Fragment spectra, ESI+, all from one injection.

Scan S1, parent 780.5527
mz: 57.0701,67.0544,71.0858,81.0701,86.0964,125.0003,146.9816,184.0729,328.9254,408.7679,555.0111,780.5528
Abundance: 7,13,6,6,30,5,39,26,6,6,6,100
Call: Lipid PC 34:2 (C42H80NO8P, [M+Na]+); chains and positions are not fixed. This ion alone may not settle the call. Estimated probability 0.93. Eluted at 508 s.

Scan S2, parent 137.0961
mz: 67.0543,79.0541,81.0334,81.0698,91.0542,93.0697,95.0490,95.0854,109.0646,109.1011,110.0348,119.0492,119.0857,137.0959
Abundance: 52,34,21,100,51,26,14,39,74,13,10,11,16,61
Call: Ion formula C9H13O+; adduct and structure open. Estimated probability 1.00. Eluted at 104 s.

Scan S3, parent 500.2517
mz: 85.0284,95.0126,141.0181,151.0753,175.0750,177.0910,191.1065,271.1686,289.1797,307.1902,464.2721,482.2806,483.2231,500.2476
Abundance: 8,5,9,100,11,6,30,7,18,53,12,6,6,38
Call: Assigned ions: 307.1902 C18H27O4+, 151.0753 C9H11O2+. Likely formula C24H34O10 ([M+NH4]+, ion C24H38NO10+). Estimated probability 0.94. Eluted at 324 s.

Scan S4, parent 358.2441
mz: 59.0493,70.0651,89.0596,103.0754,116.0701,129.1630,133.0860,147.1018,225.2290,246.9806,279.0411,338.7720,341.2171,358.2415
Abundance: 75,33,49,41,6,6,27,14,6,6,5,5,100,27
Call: Fragments: 341.2171 C15H33O8+, 89.0596 C4H9O2+, 59.0493 C3H7O+. Ion formula C15H36NO8+; adduct and structure open. Estimated probability 1.00. Eluted at 246 s.

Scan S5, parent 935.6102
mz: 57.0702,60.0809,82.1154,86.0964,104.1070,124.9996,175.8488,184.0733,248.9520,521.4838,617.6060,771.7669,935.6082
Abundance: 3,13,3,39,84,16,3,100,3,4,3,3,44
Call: Assigned ions: 184.0733 C5H15NO4P+, 124.9996 C2H6O4P+, 104.1070 C5H14NO+, 86.0964 C5H12N+. Ion formula C44H93N2O14P2+; adduct and structure open. Estimated probability 0.98. Eluted at 417 s.

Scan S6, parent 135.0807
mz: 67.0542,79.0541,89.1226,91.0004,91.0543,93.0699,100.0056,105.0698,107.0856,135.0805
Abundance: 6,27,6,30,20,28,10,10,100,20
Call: Ion formula C9H11O+; adduct and structure open. Estimated probability 1.00. Eluted at 399 s.

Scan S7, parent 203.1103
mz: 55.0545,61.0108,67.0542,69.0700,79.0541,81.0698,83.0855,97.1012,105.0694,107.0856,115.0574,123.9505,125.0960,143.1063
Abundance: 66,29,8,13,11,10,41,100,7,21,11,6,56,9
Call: Ion formula C10H19O2S+; adduct and structure open. Estimated probability 0.98. Eluted at 272 s.

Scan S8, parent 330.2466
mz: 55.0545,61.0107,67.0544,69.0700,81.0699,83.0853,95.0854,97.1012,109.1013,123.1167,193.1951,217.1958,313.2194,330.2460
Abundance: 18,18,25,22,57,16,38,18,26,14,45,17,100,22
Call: Ion C18H36NO2S+; neutral C18H35NO2S, RDBE 2; structure open. Eluted at 395 s.

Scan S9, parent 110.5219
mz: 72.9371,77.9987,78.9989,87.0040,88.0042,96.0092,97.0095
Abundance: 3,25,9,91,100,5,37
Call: Unknown. Eluted at 411 s.

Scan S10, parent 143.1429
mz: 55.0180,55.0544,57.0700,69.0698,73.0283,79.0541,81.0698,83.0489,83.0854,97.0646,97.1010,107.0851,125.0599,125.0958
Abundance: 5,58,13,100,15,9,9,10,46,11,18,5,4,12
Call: Likely formula C9H18O ([M+H]+, ion C9H19O+). Estimated probability 0.95. Eluted at 62 s.

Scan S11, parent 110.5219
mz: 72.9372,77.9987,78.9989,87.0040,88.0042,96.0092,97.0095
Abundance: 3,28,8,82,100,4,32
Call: Not annotated. Eluted at 403 s.

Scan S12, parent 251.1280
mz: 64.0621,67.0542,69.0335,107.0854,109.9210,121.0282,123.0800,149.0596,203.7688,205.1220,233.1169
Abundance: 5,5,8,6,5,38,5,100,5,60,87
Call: Likely formula C14H18O4 ([M+H]+, ion C14H19O4+). Estimated probability 0.99. Eluted at 346 s.
Chance of each structure for C14H18O4 [M+H]+: 5-(4-ethoxyphenyl)-3-methyl-5-oxopentanoic acid, CCOc1ccc(C(=O)CC(C)CC(=O)O)cc1 (22%); 6-(4-ethoxyphenyl)-6-oxohexanoic acid, CCOc1ccc(C(=O)CCCCC(=O)O)cc1 (17%); other (61%)

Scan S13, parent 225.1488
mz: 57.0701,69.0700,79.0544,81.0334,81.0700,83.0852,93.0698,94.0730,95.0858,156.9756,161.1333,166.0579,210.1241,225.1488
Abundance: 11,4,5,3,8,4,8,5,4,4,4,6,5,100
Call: Ion formula C13H21O3+; adduct and structure open. Estimated probability 0.96. Eluted at 367 s.

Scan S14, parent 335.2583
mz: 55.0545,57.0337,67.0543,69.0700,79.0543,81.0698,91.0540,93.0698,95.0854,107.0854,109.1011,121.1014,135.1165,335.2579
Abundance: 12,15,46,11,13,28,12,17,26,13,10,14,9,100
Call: Ion formula C21H35O3+; adduct and structure open. Estimated probability 1.00. Eluted at 476 s.

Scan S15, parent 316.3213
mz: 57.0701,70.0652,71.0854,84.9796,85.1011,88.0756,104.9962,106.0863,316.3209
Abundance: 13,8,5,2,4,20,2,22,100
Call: Fragment formulas: 85.1011 C6H13+, 71.0854 C5H11+, 57.0701 C4H9+. Ion formula C19H42NO2+; adduct and structure open. Estimated probability 1.00. Eluted at 406 s.

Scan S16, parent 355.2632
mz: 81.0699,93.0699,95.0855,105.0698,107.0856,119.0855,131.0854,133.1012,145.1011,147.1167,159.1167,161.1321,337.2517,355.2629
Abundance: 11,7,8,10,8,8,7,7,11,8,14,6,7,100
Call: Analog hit: Bufalin | CC12CCC(O)CC1CCC1C2CCC2(C)C(c3ccc(=O)oc3)CCC12O | [M+H]+ | delta -31.9898 | -O2. So [M+H]+ of C24H34O2. Suggests two oxygens fewer. The link is tentative. Eluted at 348 s.

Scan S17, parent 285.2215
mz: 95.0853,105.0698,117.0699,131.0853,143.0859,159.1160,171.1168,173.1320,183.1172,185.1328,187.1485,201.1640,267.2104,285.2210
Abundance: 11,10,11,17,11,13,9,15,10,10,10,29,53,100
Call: Fragments: 267.2104 C20H27+, 201.1640 C15H21+, 173.1320 C13H17+, 159.1160 C12H15+, 131.0853 C10H11+, 117.0699 C9H9+. Ion formula C20H29O+; adduct and structure open. Estimated probability 1.00. Eluted at 494 s.

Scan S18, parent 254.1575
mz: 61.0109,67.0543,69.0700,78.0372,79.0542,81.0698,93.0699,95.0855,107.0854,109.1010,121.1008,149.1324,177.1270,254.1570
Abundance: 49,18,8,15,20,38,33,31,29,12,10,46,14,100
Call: Main product ions: 149.1324 C11H17+, 107.0854 C8H11+, 95.0855 C7H11+, 93.0699 C7H9+, 81.0698 C6H9+, 61.0109 C2H5S+. Ion formula C14H24NOS+; adduct and structure open. Estimated probability 0.99. Eluted at 390 s.

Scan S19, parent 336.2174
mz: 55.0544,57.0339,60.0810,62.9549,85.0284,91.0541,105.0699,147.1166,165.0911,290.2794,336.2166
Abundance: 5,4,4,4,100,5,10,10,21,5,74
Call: Ion formula C19H30NO4+; adduct and structure open. Estimated probability 1.00. Eluted at 308 s.

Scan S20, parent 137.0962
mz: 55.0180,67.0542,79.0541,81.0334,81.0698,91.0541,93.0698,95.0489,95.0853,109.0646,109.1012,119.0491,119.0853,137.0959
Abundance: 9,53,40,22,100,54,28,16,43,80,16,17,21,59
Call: Ion formula C9H13O+; adduct and structure open. Estimated probability 1.00. Eluted at 169 s.

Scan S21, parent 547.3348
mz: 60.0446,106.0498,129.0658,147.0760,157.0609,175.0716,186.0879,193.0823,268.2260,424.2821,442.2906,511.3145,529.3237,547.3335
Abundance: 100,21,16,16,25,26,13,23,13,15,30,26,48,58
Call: Likely formula C25H46N4O9 ([M+H]+, ion C25H47N4O9+). Estimated probability 0.94. Eluted at 408 s.
Chance of each structure for C25H46N4O9 [M+H]+: CCCCCCCCCCCCCC(=O)NCC(=O)NC(CO)C(=O)NC(CO)C(=O)NC(CO)C(=O)O (in silico) (16%); other (84%)

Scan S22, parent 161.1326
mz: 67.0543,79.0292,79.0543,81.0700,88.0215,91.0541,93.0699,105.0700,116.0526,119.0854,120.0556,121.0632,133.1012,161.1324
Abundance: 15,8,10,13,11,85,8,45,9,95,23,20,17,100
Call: Ion formula C12H17+; adduct and structure open. Estimated probability 1.00. Eluted at 507 s.

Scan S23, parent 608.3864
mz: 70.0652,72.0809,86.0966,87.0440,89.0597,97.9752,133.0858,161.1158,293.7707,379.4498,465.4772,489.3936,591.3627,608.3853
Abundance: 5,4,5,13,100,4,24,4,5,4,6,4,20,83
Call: [M+NH4]+ of C26H54O14: HO-PEG13-OH, OCCOCCOCCOCCOCCOCCOCCOCCOCCOCCOCCOCCOCCO. Estimated probability 0.92. Eluted at 260 s.
Chance of each structure for C26H54O14 [M+NH4]+: HO-PEG13-OH, OCCOCCOCCOCCOCCOCCOCCOCCOCCOCCOCCOCCOCCO (92%); other (8%)

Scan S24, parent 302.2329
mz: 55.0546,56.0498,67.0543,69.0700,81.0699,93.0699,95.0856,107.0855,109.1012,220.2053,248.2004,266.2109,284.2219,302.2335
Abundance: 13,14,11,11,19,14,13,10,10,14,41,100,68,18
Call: Ion formula C16H32NO4+; adduct and structure open. Estimated probability 1.00. Eluted at 294 s.
Chance of each structure for C16H31NO4 [M+H]+: O=C(O)CCCCCCCCCC1CCC(O)C(CO)N1 (in silico) (11%); other (89%)

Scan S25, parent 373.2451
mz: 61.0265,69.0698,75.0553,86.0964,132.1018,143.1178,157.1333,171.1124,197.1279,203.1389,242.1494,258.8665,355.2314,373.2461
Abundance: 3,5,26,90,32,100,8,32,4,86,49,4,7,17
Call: Likely formula C17H32N4O5 ([M+H]+, ion C17H33N4O5+). Estimated probability 0.99. Eluted at 251 s.

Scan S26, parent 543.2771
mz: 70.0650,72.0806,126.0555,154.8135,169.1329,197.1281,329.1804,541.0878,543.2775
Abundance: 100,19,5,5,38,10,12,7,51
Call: Fragment formulas: 329.1804 C13H29O9+, 197.1281 C10H17N2O2+, 169.1329 C9H17N2O+, 126.0555 C6H8NO2+, 72.0806 C4H10N+, 70.0650 C4H8N+. Likely formula C23H38N6O9 ([M+H]+, ion C23H39N6O9+). Estimated probability 0.97. Eluted at 189 s.
Chance of each structure for C23H38N6O9 [M+H]+: CC(C)C(N)C(=O)NC(CC(=O)O)C(=O)N1CCCC1C(=O)NC(C(=O)NC(CC(N)=O)C(=O)O)C(C)C (in silico) (20%); other (80%)

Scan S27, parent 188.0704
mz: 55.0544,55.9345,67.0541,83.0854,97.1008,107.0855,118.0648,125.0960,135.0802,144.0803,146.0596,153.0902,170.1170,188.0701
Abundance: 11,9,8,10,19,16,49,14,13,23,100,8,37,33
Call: Ion formula C11H10NO2+; adduct and structure open. Estimated probability 0.98. Eluted at 80 s.

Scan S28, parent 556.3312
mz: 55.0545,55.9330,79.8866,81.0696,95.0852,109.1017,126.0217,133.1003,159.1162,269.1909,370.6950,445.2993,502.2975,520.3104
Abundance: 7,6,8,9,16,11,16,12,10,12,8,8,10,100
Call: Ion formula C29H50NO7S+; adduct and structure open. Estimated probability 0.98. Eluted at 329 s.

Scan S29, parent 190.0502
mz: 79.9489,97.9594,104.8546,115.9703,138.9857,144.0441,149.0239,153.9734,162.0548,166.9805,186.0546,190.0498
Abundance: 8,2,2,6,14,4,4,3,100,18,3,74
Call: Assigned ions: 162.0548 C9H8NO2+, 149.0239 C8H5O3+. Likely formula C10H7NO3 ([M+H]+, ion C10H8NO3+). Estimated probability 0.99. Eluted at 203 s.
Chance of each structure for C10H7NO3 [M+H]+: Kynurenic acid, O=C(O)c1cc(=O)c2ccccc2[nH]1 (30%); 8-hydroxy-2-quinolinecarboxylic acid, O=C(O)c1ccc2cccc(O)c2n1 (6%); other (64%)

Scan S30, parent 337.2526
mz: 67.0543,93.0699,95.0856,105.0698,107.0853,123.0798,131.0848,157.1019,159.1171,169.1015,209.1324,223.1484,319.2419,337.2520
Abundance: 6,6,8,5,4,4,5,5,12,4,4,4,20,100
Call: Ion formula C24H33O+; adduct and structure open. Possibly formed in the source. Estimated probability 0.94. Eluted at 347 s.

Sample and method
Organism: Mus musculus
Acquired on: Q Exactive
Dataset: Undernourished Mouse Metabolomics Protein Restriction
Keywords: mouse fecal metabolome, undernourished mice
